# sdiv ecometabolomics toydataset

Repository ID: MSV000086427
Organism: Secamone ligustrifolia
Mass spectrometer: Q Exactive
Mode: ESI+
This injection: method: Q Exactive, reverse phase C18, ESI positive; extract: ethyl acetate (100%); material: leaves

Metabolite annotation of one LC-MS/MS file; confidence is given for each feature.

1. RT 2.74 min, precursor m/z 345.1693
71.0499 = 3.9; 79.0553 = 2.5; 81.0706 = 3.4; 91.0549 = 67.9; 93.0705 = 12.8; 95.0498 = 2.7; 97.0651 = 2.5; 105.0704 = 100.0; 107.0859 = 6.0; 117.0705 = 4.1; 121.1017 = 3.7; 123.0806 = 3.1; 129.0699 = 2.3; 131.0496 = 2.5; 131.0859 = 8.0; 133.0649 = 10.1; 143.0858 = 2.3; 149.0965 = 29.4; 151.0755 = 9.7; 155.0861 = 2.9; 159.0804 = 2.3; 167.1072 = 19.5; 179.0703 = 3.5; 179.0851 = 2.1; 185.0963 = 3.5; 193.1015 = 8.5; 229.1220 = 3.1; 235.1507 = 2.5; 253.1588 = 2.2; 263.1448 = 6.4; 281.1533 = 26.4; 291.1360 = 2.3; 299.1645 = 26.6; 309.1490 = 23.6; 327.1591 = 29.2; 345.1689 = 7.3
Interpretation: Ion formula C20H25O5+; adduct and structure open. (p = 0.99).
Peaks:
m/z 91.0549 C7H7+
m/z 93.0705 C7H9+
m/z 105.0704 C8H9+
m/z 107.0859 C8H11+
m/z 117.0705 C9H9+
m/z 131.0859 C10H11+
m/z 133.0649 C9H9O+
m/z 149.0965 C10H13O+ (loss of C10H12O4)
m/z 151.0755 C9H11O2+ (loss of C11H14O3)
m/z 167.1072 C10H15O2+ (loss of C10H10O3)
m/z 193.1015 C15H13+ (loss of C5H12O5)
m/z 263.1448 C19H19O+ (loss of CH6O4)
m/z 299.1645 C19H23O3+ (loss of CH2O2)
m/z 309.1490 C20H21O3+ (loss of 2 H2O)
m/z 327.1591 C20H23O4+ (loss of H2O)
m/z 345.1689 precursor

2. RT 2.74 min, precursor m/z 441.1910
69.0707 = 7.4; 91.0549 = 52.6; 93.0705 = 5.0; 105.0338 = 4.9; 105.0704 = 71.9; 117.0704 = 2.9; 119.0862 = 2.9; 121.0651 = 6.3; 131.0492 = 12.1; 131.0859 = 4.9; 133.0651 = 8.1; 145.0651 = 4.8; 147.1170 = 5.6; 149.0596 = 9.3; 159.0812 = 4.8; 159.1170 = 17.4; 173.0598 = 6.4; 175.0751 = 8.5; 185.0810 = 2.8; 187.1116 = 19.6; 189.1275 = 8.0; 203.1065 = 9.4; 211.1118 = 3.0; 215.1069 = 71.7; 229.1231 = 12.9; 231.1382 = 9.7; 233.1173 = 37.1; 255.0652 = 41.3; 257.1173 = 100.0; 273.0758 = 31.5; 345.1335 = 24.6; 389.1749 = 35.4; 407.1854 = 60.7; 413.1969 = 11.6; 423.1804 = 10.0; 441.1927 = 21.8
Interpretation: Tentative composition C25H29O7+. (p = 0.83).
Peaks:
m/z 69.0707 C5H9+
m/z 91.0549 C7H7+
m/z 93.0705 C7H9+
m/z 105.0338 C7H5O+
m/z 105.0704 C8H9+
m/z 121.0651 C8H9O+
m/z 131.0492 C9H7O+
m/z 131.0859 C10H11+
m/z 133.0651 C9H9O+
m/z 145.0651 C10H9O+
m/z 147.1170 C11H15+
m/z 149.0596 C9H9O2+
m/z 159.0812 C11H11O+
m/z 159.1170 C12H15+
m/z 173.0598 C11H9O2+
m/z 175.0751 C11H11O2+
m/z 187.1116 C13H15O+
m/z 189.1275 C13H17O+
m/z 203.1065 C13H15O2+
m/z 215.1069 C14H15O2+
m/z 229.1231 C15H17O2+
m/z 231.1382 C15H19O2+
m/z 233.1173 C14H17O3+
m/z 255.0652 C15H11O4+ (loss of C10H18O3)
m/z 257.1173 C16H17O3+ (loss of C9H12O4)
m/z 273.0758 C15H13O5+ (loss of C10H16O2)
m/z 345.1335 C19H21O6+ (loss of C6H8O)
m/z 413.1969 C24H29O6+ (loss of CO)
m/z 423.1804 C25H27O6+ (loss of H2O)
m/z 441.1927 precursor

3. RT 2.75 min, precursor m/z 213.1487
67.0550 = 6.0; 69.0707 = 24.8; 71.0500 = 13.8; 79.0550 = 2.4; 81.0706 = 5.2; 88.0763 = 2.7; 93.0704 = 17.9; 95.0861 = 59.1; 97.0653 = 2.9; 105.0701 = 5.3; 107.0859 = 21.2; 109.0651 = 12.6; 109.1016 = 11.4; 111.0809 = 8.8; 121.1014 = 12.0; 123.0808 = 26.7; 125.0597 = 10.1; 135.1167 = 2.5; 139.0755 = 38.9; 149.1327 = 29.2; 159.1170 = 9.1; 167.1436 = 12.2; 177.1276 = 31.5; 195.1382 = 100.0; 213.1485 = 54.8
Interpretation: C12H21O3+; most likely C12H20O3 as [M+H]+. No structure assigned. (p = 0.86).
Peaks:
m/z 67.0550 C5H7+ (loss of C7H14O3)
m/z 69.0707 C5H9+ (loss of C7H12O3)
m/z 71.0500 C4H7O+ (loss of C8H14O2)
m/z 81.0706 C6H9+ (loss of C6H12O3)
m/z 93.0704 C7H9+ (loss of C5H12O3)
m/z 95.0861 C7H11+ (loss of C5H10O3)
m/z 105.0701 C8H9+ (loss of C4H12O3)
m/z 107.0859 C8H11+ (loss of C4H10O3)
m/z 109.0651 C7H9O+ (loss of C5H12O2)
m/z 109.1016 C8H13+ (loss of C4H8O3)
m/z 111.0809 C7H11O+ (loss of C5H10O2)
m/z 121.1014 C9H13+ (loss of C3H8O3)
m/z 123.0808 C8H11O+ (loss of C4H10O2)
m/z 125.0597 C7H9O2+ (loss of C5H12O)
m/z 139.0755 C8H11O2+ (loss of C4H10O)
m/z 149.1327 C11H17+ (loss of CH2O2 + H2O)
m/z 159.1170 C12H15+ (loss of 3 H2O)
m/z 167.1436 C11H19O+ (loss of CH2O2)
m/z 177.1276 C12H17O+ (loss of 2 H2O)
m/z 195.1382 C12H19O2+ (loss of H2O)
m/z 213.1485 precursor

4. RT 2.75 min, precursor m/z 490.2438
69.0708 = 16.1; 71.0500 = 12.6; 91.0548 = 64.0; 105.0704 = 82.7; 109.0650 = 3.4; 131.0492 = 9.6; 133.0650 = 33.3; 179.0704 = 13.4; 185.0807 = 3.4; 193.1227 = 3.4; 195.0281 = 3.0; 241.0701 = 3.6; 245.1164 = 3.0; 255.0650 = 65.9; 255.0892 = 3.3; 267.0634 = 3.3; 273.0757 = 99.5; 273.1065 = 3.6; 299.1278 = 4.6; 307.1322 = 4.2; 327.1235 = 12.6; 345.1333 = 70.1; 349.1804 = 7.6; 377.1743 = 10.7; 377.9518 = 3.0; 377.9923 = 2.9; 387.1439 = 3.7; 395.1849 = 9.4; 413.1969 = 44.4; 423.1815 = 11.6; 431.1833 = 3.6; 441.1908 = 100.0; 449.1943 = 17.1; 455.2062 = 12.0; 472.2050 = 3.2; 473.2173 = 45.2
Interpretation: C26H36NO8+; most likely C26H32O8 as [M+NH4]+. No structure assigned. (p = 0.94).
Peaks:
m/z 69.0708 C5H9+
m/z 71.0500 C4H7O+
m/z 91.0548 C7H7+
m/z 105.0704 C8H9+
m/z 131.0492 C9H7O+
m/z 133.0650 C9H9O+
m/z 179.0704 C10H11O3+
m/z 299.1278 C18H19O4+ (loss of C8H17NO4)
m/z 327.1235 C19H19O5+ (loss of C7H17NO3)
m/z 345.1333 C19H21O6+ (loss of C7H15NO2)
m/z 349.1804 C23H25O3+ (loss of C3H11NO5)
m/z 413.1969 C24H29O6+ (loss of C2H7NO2)
m/z 423.1815 C25H27O6+ (loss of CH9NO2)
m/z 441.1908 C25H29O7+ (loss of CH7NO)
m/z 473.2173 C26H33O8+ (loss of NH3)

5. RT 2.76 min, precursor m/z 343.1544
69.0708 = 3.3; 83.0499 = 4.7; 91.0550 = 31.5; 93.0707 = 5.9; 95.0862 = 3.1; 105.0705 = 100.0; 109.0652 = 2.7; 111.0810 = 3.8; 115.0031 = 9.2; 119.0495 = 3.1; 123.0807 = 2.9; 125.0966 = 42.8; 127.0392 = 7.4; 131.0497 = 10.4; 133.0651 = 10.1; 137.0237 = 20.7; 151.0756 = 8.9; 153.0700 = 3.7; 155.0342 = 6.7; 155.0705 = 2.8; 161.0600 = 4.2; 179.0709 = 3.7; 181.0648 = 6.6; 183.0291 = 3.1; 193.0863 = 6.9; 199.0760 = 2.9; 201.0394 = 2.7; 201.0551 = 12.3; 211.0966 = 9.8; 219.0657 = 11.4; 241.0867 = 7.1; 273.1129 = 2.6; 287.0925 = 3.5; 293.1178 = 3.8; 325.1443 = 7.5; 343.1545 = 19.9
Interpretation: Ion formula C20H23O5+; adduct and structure open. (p = 1.00).
Peaks:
m/z 83.0499 C5H7O+
m/z 91.0550 C7H7+
m/z 93.0707 C7H9+
m/z 105.0705 C8H9+
m/z 115.0031 C4H3O4+
m/z 125.0966 C8H13O+
m/z 127.0392 C6H7O3+
m/z 131.0497 C9H7O+
m/z 133.0651 C9H9O+
m/z 137.0237 C7H5O3+
m/z 151.0756 C9H11O2+ (loss of C11H12O3)
m/z 155.0342 C7H7O4+ (loss of C13H16O)
m/z 161.0600 C10H9O2+ (loss of C10H14O3)
m/z 181.0648 C13H9O+ (loss of C7H14O4)
m/z 193.0863 C11H13O3+ (loss of C9H10O2)
m/z 201.0551 C12H9O3+ (loss of C8H14O2)
m/z 211.0966 C11H15O4+ (loss of C9H8O)
m/z 219.0657 C12H11O4+ (loss of C8H12O)
m/z 241.0867 C15H13O3+ (loss of C5H10O2)
m/z 325.1443 C20H21O4+ (loss of H2O)
m/z 343.1545 precursor

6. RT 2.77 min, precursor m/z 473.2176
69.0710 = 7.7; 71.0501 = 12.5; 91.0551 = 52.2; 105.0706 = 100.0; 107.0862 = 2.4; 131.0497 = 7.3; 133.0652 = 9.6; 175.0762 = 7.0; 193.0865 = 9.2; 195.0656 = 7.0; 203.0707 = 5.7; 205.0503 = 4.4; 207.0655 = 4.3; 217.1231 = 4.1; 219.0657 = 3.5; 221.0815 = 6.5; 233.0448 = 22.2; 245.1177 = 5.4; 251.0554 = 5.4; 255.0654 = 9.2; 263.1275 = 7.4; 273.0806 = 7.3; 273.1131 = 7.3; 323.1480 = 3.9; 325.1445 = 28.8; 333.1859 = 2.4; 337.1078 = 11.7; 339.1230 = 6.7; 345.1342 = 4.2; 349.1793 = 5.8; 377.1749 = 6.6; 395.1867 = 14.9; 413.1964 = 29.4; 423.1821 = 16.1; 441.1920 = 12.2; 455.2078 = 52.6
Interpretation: Ion formula C26H33O8+; adduct and structure open. (p = 0.96) Co-elutes with 4, which gives this ion as a fragment: possibly formed in the source.
Peaks:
m/z 69.0710 C5H9+
m/z 71.0501 C4H7O+
m/z 91.0551 C7H7+
m/z 105.0706 C8H9+
m/z 131.0497 C9H7O+
m/z 133.0652 C9H9O+
m/z 175.0762 C11H11O2+
m/z 193.0865 C11H13O3+
m/z 195.0656 C10H11O4+
m/z 203.0707 C12H11O3+
m/z 205.0503 C11H9O4+
m/z 207.0655 C11H11O4+
m/z 217.1231 C14H17O2+
m/z 221.0815 C12H13O4+
m/z 233.0448 C12H9O5+
m/z 245.1177 C15H17O3+
m/z 251.0554 C12H11O6+
m/z 255.0654 C15H11O4+
m/z 273.1131 C16H17O4+
m/z 325.1445 C20H21O4+ (loss of C6H12O4)
m/z 339.1230 C20H19O5+ (loss of C6H14O3)
m/z 345.1342 C19H21O6+ (loss of C7H12O2)
m/z 377.1749 C24H25O4+ (loss of C2H8O4)
m/z 395.1867 C24H27O5+ (loss of C2H6O3)
m/z 413.1964 C24H29O6+ (loss of C2H4O2)
m/z 423.1821 C25H27O6+ (loss of CH6O2)
m/z 441.1920 C25H29O7+ (loss of CH4O)
m/z 455.2078 C26H31O7+ (loss of H2O)

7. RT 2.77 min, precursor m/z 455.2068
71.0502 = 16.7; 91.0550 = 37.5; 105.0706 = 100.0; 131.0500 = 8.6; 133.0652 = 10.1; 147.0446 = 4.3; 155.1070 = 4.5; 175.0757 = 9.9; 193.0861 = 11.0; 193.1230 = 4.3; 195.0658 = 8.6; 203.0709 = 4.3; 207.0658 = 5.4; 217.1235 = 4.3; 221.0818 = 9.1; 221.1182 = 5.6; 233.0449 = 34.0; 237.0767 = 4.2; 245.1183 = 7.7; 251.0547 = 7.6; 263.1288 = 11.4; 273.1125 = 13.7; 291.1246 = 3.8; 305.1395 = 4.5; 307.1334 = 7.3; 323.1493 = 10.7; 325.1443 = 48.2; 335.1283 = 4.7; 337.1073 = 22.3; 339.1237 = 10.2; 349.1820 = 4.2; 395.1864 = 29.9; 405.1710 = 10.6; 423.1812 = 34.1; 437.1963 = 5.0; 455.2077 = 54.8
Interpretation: Tentative composition C26H31O7+. May be an in-source fragment. (p = 0.82) Co-elutes with 6, which gives this ion as a fragment: possibly formed in the source.
Peaks:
m/z 71.0502 C4H7O+
m/z 91.0550 C7H7+
m/z 105.0706 C8H9+
m/z 131.0500 C9H7O+
m/z 133.0652 C9H9O+
m/z 147.0446 C9H7O2+
m/z 155.1070 C9H15O2+
m/z 175.0757 C11H11O2+
m/z 193.0861 C11H13O3+
m/z 193.1230 C12H17O2+
m/z 195.0658 C10H11O4+
m/z 203.0709 C12H11O3+
m/z 207.0658 C11H11O4+
m/z 217.1235 C14H17O2+
m/z 221.0818 C12H13O4+
m/z 221.1182 C13H17O3+
m/z 233.0449 C12H9O5+
m/z 237.0767 C12H13O5+
m/z 245.1183 C15H17O3+
m/z 263.1288 C15H19O4+ (loss of C11H12O3)
m/z 273.1125 C16H17O4+ (loss of C10H14O3)
m/z 305.1395 C17H21O5+ (loss of C9H10O2)
m/z 307.1334 C20H19O3+ (loss of C6H12O4)
m/z 323.1493 C17H23O6+ (loss of C9H8O)
m/z 325.1443 C20H21O4+ (loss of C6H10O3)
m/z 335.1283 C21H19O4+ (loss of C5H12O3)
m/z 337.1073 C20H17O5+ (loss of C6H14O2)
m/z 339.1237 C20H19O5+ (loss of C6H12O2)
m/z 349.1820 C23H25O3+ (loss of C3H6O4)
m/z 395.1864 C24H27O5+ (loss of C2H4O2)
m/z 405.1710 C25H25O5+ (loss of CH6O2)
m/z 423.1812 C25H27O6+ (loss of CH4O)
m/z 437.1963 C26H29O6+ (loss of H2O)
m/z 455.2077 precursor

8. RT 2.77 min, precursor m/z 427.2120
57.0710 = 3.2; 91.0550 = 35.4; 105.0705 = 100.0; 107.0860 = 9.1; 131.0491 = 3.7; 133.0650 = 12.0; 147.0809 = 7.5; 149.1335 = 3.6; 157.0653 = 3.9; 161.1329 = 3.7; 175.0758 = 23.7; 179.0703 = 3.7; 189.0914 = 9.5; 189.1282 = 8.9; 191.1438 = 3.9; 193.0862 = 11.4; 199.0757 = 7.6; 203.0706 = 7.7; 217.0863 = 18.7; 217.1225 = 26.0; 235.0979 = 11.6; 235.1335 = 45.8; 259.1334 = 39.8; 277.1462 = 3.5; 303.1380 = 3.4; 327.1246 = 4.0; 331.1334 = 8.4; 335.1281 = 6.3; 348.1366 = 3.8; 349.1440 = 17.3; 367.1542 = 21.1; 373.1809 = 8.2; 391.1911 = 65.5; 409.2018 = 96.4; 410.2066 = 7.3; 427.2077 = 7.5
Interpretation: Ion formula C25H31O6+; adduct and structure open. (p = 1.00).
Peaks:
m/z 91.0550 C7H7+
m/z 105.0705 C8H9+
m/z 107.0860 C8H11+
m/z 133.0650 C9H9O+
m/z 147.0809 C10H11O+
m/z 175.0758 C11H11O2+
m/z 189.0914 C12H13O2+
m/z 189.1282 C13H17O+
m/z 193.0862 C11H13O3+
m/z 199.0757 C13H11O2+
m/z 203.0706 C12H11O3+
m/z 217.0863 C13H13O3+
m/z 217.1225 C14H17O2+
m/z 235.0979 C13H15O4+ (loss of C12H16O2)
m/z 235.1335 C14H19O3+ (loss of C11H12O3)
m/z 259.1334 C16H19O3+ (loss of C9H12O3)
m/z 331.1334 C22H19O3+ (loss of C3H12O3)
m/z 349.1440 C22H21O4+ (loss of C3H10O2)
m/z 367.1542 C22H23O5+ (loss of C3H8O)
m/z 373.1809 C25H25O3+ (loss of 3 H2O)
m/z 391.1911 C25H27O4+ (loss of 2 H2O)
m/z 409.2018 C25H29O5+ (loss of H2O)

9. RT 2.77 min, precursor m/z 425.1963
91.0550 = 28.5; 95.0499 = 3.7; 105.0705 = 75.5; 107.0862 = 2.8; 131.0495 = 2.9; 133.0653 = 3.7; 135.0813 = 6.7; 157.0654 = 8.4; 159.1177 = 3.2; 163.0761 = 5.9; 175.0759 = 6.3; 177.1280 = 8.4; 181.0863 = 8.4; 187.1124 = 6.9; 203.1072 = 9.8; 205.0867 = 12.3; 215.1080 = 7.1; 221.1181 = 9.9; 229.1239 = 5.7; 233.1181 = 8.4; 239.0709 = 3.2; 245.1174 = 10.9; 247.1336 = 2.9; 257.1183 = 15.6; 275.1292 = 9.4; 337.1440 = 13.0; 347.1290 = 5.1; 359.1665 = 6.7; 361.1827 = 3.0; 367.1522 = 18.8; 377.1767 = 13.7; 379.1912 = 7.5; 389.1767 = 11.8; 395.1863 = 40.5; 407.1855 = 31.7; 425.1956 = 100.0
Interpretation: Ion formula C25H29O6+; adduct and structure open. (p = 0.99).
Peaks:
m/z 91.0550 C7H7+
m/z 95.0499 C6H7O+
m/z 105.0705 C8H9+
m/z 133.0653 C9H9O+
m/z 135.0813 C9H11O+
m/z 157.0654 C11H9O+
m/z 159.1177 C12H15+
m/z 163.0761 C10H11O2+
m/z 175.0759 C11H11O2+
m/z 177.1280 C12H17O+
m/z 181.0863 C10H13O3+
m/z 187.1124 C13H15O+
m/z 203.1072 C13H15O2+
m/z 205.0867 C12H13O3+
m/z 215.1080 C14H15O2+
m/z 221.1181 C13H17O3+
m/z 229.1239 C15H17O2+ (loss of C10H12O4)
m/z 233.1181 C14H17O3+ (loss of C11H12O3)
m/z 239.0709 C15H11O3+ (loss of C10H18O3)
m/z 245.1174 C15H17O3+ (loss of C10H12O3)
m/z 257.1183 C16H17O3+ (loss of C9H12O3)
m/z 275.1292 C16H19O4+ (loss of C9H10O2)
m/z 337.1440 C21H21O4+ (loss of C4H8O2)
m/z 347.1290 C22H19O4+ (loss of C3H10O2)
m/z 359.1665 C24H23O3+ (loss of CH6O3)
m/z 377.1767 C24H25O4+ (loss of CH4O2)
m/z 379.1912 C24H27O4+ (loss of CH2O2)
m/z 389.1767 C25H25O4+ (loss of 2 H2O)
m/z 395.1863 C24H27O5+ (loss of CH2O)
m/z 407.1855 C25H27O5+ (loss of H2O)
m/z 425.1956 precursor

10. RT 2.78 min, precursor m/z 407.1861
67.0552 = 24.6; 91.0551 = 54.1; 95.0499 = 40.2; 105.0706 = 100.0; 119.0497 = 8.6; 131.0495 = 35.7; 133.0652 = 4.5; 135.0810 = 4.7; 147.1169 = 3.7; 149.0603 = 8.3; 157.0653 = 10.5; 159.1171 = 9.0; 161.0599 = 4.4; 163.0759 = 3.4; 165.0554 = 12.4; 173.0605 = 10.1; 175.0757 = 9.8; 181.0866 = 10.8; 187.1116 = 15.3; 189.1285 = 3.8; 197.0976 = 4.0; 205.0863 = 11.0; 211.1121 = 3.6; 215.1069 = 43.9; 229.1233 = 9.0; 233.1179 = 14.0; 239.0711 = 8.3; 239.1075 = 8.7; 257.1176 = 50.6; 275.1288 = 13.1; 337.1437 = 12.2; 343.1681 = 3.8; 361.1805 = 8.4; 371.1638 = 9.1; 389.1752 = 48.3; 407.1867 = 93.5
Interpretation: Ion formula C25H27O5+; adduct and structure open. (p = 0.99) May be an in-source fragment of 9.
Peaks:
m/z 67.0552 C5H7+
m/z 91.0551 C7H7+
m/z 95.0499 C6H7O+
m/z 105.0706 C8H9+
m/z 119.0497 C8H7O+
m/z 131.0495 C9H7O+
m/z 133.0652 C9H9O+
m/z 135.0810 C9H11O+
m/z 149.0603 C9H9O2+
m/z 157.0653 C11H9O+
m/z 159.1171 C12H15+
m/z 161.0599 C10H9O2+
m/z 165.0554 C9H9O3+
m/z 173.0605 C11H9O2+
m/z 175.0757 C11H11O2+
m/z 181.0866 C10H13O3+
m/z 187.1116 C13H15O+
m/z 205.0863 C12H13O3+
m/z 215.1069 C14H15O2+ (loss of C11H12O3)
m/z 229.1233 C15H17O2+ (loss of C10H10O3)
m/z 233.1179 C14H17O3+ (loss of C11H10O2)
m/z 239.0711 C15H11O3+ (loss of C10H16O2)
m/z 239.1075 C16H15O2+ (loss of C9H12O3)
m/z 257.1176 C16H17O3+ (loss of C9H10O2)
m/z 275.1288 C16H19O4+ (loss of C9H8O)
m/z 337.1437 C21H21O4+ (loss of C4H6O)
m/z 361.1805 C24H25O3+ (loss of CH2O2)
m/z 389.1752 C25H25O4+ (loss of H2O)
m/z 407.1867 precursor

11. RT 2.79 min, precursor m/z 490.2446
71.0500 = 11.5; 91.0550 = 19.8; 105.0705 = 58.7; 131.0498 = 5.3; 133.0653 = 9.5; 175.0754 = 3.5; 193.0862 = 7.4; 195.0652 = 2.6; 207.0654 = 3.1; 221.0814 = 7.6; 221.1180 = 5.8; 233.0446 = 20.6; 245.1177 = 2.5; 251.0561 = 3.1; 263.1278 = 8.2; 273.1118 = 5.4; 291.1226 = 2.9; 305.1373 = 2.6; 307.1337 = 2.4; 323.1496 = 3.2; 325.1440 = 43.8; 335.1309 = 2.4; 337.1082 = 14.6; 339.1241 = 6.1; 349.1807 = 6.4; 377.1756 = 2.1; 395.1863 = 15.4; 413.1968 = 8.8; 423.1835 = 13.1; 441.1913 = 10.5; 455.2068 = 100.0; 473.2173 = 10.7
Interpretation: C26H36NO8+; most likely C26H32O8 as [M+NH4]+. No structure assigned. (p = 0.96).
Peaks:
m/z 71.0500 C4H7O+
m/z 91.0550 C7H7+
m/z 105.0705 C8H9+
m/z 131.0498 C9H7O+
m/z 133.0653 C9H9O+
m/z 193.0862 C11H13O3+
m/z 221.0814 C12H13O4+
m/z 221.1180 C13H17O3+
m/z 233.0446 C12H9O5+
m/z 263.1278 C15H19O4+
m/z 325.1440 C20H21O4+ (loss of C6H15NO4)
m/z 349.1807 C23H25O3+ (loss of C3H11NO5)
m/z 395.1863 C24H27O5+ (loss of C2H9NO3)
m/z 413.1968 C24H29O6+ (loss of C2H7NO2)
m/z 423.1835 C25H27O6+ (loss of CH9NO2)
m/z 441.1913 C25H29O7+ (loss of CH7NO)
m/z 455.2068 C26H31O7+ (loss of H2O + NH3)
m/z 473.2173 C26H33O8+ (loss of NH3)

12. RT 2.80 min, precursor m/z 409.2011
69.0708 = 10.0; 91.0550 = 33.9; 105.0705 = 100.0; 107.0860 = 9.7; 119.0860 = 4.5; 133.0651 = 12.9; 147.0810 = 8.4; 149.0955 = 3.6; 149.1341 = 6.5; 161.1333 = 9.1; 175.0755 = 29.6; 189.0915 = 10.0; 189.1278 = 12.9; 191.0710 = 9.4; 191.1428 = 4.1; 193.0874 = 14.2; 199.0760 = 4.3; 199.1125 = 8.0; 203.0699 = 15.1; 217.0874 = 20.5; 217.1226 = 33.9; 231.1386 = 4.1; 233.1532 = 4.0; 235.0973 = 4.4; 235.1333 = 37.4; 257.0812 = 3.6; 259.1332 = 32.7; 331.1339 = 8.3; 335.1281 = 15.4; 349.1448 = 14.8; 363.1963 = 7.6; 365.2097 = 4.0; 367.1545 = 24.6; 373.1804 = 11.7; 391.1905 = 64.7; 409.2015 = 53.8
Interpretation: Ion formula C25H29O5+; adduct and structure open. (p = 1.00) May be an in-source fragment of 8.
Peaks:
m/z 69.0708 C5H9+
m/z 91.0550 C7H7+
m/z 105.0705 C8H9+
m/z 107.0860 C8H11+
m/z 119.0860 C9H11+
m/z 133.0651 C9H9O+
m/z 147.0810 C10H11O+
m/z 161.1333 C12H17+
m/z 175.0755 C11H11O2+
m/z 189.0915 C12H13O2+
m/z 189.1278 C13H17O+
m/z 191.0710 C11H11O3+
m/z 193.0874 C11H13O3+
m/z 199.0760 C13H11O2+
m/z 199.1125 C14H15O+
m/z 217.0874 C13H13O3+ (loss of C12H16O2)
m/z 217.1226 C14H17O2+ (loss of C11H12O3)
m/z 231.1386 C15H19O2+ (loss of C10H10O3)
m/z 235.0973 C13H15O4+ (loss of C12H14O)
m/z 235.1333 C14H19O3+ (loss of C11H10O2)
m/z 259.1332 C16H19O3+ (loss of C9H10O2)
m/z 331.1339 C22H19O3+ (loss of C3H10O2)
m/z 335.1281 C21H19O4+ (loss of C4H10O)
m/z 349.1448 C22H21O4+ (loss of C3H8O)
m/z 363.1963 C24H27O3+ (loss of CH2O2)
m/z 367.1545 C22H23O5+ (loss of C3H6)
m/z 373.1804 C25H25O3+ (loss of 2 H2O)
m/z 391.1905 C25H27O4+ (loss of H2O)
m/z 409.2015 precursor

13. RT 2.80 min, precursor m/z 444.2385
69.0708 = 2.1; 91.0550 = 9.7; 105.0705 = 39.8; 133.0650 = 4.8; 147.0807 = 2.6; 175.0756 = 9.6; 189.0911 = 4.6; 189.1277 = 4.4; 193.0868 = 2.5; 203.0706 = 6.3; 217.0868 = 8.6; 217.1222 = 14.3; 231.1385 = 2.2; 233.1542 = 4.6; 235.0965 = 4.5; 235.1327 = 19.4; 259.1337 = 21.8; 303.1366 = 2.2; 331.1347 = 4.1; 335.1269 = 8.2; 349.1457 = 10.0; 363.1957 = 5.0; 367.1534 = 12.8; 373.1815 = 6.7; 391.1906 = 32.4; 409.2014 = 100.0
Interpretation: C25H34NO6+; most likely C25H30O6 as [M+NH4]+. No structure assigned. (p = 0.99).
Peaks:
m/z 91.0550 C7H7+
m/z 105.0705 C8H9+
m/z 133.0650 C9H9O+
m/z 175.0756 C11H11O2+
m/z 189.0911 C12H13O2+
m/z 189.1277 C13H17O+
m/z 203.0706 C12H11O3+
m/z 217.0868 C13H13O3+
m/z 217.1222 C14H17O2+
m/z 233.1542 C15H21O2+
m/z 235.0965 C13H15O4+
m/z 259.1337 C16H19O3+ (loss of C9H15NO3)
m/z 331.1347 C22H19O3+ (loss of C3H15NO3)
m/z 349.1457 C22H21O4+ (loss of C3H13NO2)
m/z 363.1957 C24H27O3+ (loss of CH7NO3)
m/z 373.1815 C25H25O3+ (loss of H9NO3)
m/z 391.1906 C25H27O4+ (loss of 2 H2O + NH3)
m/z 409.2014 C25H29O5+ (loss of H2O + NH3)

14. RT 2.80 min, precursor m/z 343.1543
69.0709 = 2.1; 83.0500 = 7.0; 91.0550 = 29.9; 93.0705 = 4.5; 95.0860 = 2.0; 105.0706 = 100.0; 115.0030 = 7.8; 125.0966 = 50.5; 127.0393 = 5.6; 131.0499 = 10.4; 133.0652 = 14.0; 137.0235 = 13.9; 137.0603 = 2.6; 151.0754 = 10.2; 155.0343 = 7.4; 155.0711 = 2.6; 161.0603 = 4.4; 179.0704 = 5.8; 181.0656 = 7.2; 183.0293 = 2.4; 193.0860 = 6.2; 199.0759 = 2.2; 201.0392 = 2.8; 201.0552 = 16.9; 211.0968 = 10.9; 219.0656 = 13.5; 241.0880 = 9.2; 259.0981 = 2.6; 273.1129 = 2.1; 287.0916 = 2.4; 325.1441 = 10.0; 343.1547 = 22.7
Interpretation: Ion formula C20H23O5+; adduct and structure open. (p = 1.00).
Peaks:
m/z 83.0500 C5H7O+
m/z 91.0550 C7H7+
m/z 93.0705 C7H9+
m/z 105.0706 C8H9+
m/z 115.0030 C4H3O4+
m/z 125.0966 C8H13O+
m/z 127.0393 C6H7O3+
m/z 131.0499 C9H7O+
m/z 133.0652 C9H9O+
m/z 137.0235 C7H5O3+
m/z 151.0754 C9H11O2+ (loss of C11H12O3)
m/z 155.0343 C7H7O4+ (loss of C13H16O)
m/z 161.0603 C10H9O2+ (loss of C10H14O3)
m/z 179.0704 C10H11O3+ (loss of C10H12O2)
m/z 181.0656 C13H9O+ (loss of C7H14O4)
m/z 193.0860 C11H13O3+ (loss of C9H10O2)
m/z 201.0552 C12H9O3+ (loss of C8H14O2)
m/z 211.0968 C11H15O4+ (loss of C9H8O)
m/z 219.0656 C12H11O4+ (loss of C8H12O)
m/z 325.1441 C20H21O4+ (loss of H2O)
m/z 343.1547 precursor

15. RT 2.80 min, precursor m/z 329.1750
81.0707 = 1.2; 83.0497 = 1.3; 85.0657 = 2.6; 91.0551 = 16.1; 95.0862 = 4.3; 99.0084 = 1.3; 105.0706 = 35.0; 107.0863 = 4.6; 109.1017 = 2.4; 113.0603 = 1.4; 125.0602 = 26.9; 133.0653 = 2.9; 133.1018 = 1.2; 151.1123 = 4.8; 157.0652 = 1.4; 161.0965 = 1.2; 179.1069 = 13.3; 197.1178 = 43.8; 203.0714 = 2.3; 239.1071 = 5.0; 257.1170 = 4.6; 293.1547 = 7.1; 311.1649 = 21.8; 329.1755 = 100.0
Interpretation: Ion formula C20H25O4+; adduct and structure open. (p = 1.00).
Peaks:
m/z 85.0657 C5H9O+
m/z 91.0551 C7H7+
m/z 95.0862 C7H11+
m/z 105.0706 C8H9+
m/z 107.0863 C8H11+
m/z 109.1017 C8H13+
m/z 125.0602 C7H9O2+
m/z 133.0653 C9H9O+ (loss of C11H16O3)
m/z 151.1123 C10H15O+ (loss of C10H10O3)
m/z 179.1069 C11H15O2+ (loss of C9H10O2)
m/z 197.1178 C11H17O3+ (loss of C9H8O)
m/z 203.0714 C12H11O3+ (loss of C8H14O)
m/z 239.1071 C16H15O2+ (loss of C4H10O2)
m/z 293.1547 C20H21O2+ (loss of 2 H2O)
m/z 311.1649 C20H23O3+ (loss of H2O)
m/z 329.1755 precursor

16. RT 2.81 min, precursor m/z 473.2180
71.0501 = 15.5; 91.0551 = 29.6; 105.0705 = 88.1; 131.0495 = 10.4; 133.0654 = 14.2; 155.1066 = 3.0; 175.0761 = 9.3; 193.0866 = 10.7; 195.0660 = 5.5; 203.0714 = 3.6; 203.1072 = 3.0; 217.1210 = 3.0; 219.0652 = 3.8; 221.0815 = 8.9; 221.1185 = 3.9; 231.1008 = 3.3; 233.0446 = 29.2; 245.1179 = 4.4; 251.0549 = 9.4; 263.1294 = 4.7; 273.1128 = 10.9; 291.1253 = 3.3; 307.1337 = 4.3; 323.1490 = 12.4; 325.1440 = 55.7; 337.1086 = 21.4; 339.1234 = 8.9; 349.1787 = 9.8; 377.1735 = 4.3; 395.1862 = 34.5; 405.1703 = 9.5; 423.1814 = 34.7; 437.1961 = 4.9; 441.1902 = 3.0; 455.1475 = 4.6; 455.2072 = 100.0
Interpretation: Ion formula C26H33O8+; adduct and structure open. (p = 0.96).
Peaks:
m/z 71.0501 C4H7O+
m/z 91.0551 C7H7+
m/z 105.0705 C8H9+
m/z 131.0495 C9H7O+
m/z 133.0654 C9H9O+
m/z 175.0761 C11H11O2+
m/z 193.0866 C11H13O3+
m/z 195.0660 C10H11O4+
m/z 221.0815 C12H13O4+
m/z 233.0446 C12H9O5+
m/z 245.1179 C15H17O3+
m/z 263.1294 C15H19O4+
m/z 273.1128 C16H17O4+
m/z 307.1337 C20H19O3+ (loss of C6H14O5)
m/z 323.1490 C17H23O6+ (loss of C9H10O2)
m/z 325.1440 C20H21O4+ (loss of C6H12O4)
m/z 339.1234 C20H19O5+ (loss of C6H14O3)
m/z 395.1862 C24H27O5+ (loss of C2H6O3)
m/z 405.1703 C25H25O5+ (loss of CH8O3)
m/z 423.1814 C25H27O6+ (loss of CH6O2)
m/z 437.1961 C26H29O6+ (loss of 2 H2O)
m/z 455.2072 C26H31O7+ (loss of H2O)

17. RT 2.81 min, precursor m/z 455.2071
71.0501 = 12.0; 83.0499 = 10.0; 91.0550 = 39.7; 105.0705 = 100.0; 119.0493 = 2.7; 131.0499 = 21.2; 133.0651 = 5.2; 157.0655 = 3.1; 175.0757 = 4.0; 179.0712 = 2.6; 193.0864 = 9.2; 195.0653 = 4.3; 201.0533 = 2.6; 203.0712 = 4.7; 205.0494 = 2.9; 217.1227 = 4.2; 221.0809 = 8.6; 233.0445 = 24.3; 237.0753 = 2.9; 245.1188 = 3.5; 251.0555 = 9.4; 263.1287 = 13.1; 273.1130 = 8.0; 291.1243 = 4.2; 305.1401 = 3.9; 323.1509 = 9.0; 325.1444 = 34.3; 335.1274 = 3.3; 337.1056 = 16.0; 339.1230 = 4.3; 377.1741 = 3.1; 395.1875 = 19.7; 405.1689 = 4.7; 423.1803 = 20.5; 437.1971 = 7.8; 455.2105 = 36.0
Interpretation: Ion formula C26H31O7+; adduct and structure open. (p = 0.99).
Peaks:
m/z 71.0501 C4H7O+
m/z 83.0499 C5H7O+
m/z 91.0550 C7H7+
m/z 105.0705 C8H9+
m/z 131.0499 C9H7O+
m/z 133.0651 C9H9O+
m/z 175.0757 C11H11O2+
m/z 193.0864 C11H13O3+
m/z 195.0653 C10H11O4+
m/z 203.0712 C12H11O3+
m/z 217.1227 C14H17O2+
m/z 221.0809 C12H13O4+
m/z 233.0445 C12H9O5+
m/z 251.0555 C12H11O6+
m/z 263.1287 C15H19O4+ (loss of C11H12O3)
m/z 273.1130 C16H17O4+ (loss of C10H14O3)
m/z 291.1243 C16H19O5+ (loss of C10H12O2)
m/z 323.1509 C17H23O6+ (loss of C9H8O)
m/z 325.1444 C20H21O4+ (loss of C6H10O3)
m/z 339.1230 C20H19O5+ (loss of C6H12O2)
m/z 395.1875 C24H27O5+ (loss of C2H4O2)
m/z 423.1803 C25H27O6+ (loss of CH4O)
m/z 437.1971 C26H29O6+ (loss of H2O)
m/z 455.2105 precursor

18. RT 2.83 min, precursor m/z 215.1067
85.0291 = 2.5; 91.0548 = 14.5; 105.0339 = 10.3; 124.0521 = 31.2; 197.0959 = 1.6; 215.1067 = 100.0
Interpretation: Ion formula C14H15O2+; adduct and structure open. (p = 0.99).
Peaks:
m/z 85.0291 C4H5O2+ (loss of C10H10)
m/z 91.0548 C7H7+ (loss of C7H8O2)
m/z 105.0339 C7H5O+ (loss of C7H10O)
m/z 124.0521 C7H8O2+•
m/z 215.1067 precursor
